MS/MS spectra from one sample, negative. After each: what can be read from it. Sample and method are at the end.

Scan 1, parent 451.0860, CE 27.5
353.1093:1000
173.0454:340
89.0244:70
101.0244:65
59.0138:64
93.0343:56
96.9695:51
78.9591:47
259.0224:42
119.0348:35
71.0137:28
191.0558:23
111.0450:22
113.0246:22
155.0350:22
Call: C13H24O15P- fits the precursor and fragments; [M-H]- of C13H25O15P. Structure not assigned.
Annotated peaks: 59.0138 C2H3O2-; 78.9591 O3P-; 89.0244 C3H5O3-; 93.0343 C6H5O-; 96.9695 H2O4P-; 101.0244 C4H5O3-; 173.0454 C7H9O5-; 259.0224 C6H12O9P-; 353.1093 C13H21O11- (loss of H3PO4)

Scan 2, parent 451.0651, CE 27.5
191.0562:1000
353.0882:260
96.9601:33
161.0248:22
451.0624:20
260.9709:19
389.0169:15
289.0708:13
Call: Unassigned.

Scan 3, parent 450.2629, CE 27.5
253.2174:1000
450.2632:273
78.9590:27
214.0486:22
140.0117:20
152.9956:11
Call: Lipid: LPE 16:1 (C21H42NO7P, [M-H]-).
Annotated peaks: 253.2174 C16H29O2-; 450.2632 C21H41NO7P- (precursor)

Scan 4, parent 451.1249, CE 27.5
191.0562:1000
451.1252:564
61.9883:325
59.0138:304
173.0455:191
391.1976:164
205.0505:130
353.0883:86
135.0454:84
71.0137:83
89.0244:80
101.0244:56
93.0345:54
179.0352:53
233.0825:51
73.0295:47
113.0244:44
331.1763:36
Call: Composition C21H23O11-; not identified further.
Annotated peaks: 59.0138 C2H3O2-; 71.0137 C3H3O2-; 73.0295 C3H5O2-; 89.0244 C3H5O3-; 93.0345 C6H5O-; 101.0244 C4H5O3-; 113.0244 C5H5O3-; 135.0454 C8H7O2-; 173.0455 C7H9O5-; 179.0352 C9H7O4-; 191.0562 C7H11O6-; 205.0505 C11H9O4-; 233.0825 C13H13O4-; 353.0883 C16H17O9- (loss of C5H6O2); 451.1252 C21H23O11- (precursor)

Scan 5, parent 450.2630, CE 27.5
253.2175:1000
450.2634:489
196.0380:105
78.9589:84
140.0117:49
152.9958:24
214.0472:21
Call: Lipid: LPE 16:1 (C21H42NO7P, [M-H]-).
Annotated peaks: 78.9589 O3P-; 140.0117 C2H7NO4P-; 196.0380 C5H11NO5P-; 253.2175 C16H29O2-; 450.2634 C21H41NO7P- (precursor)

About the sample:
Species named by the depositors: Coptis chinensis
Instrument: Q Exactive
Title: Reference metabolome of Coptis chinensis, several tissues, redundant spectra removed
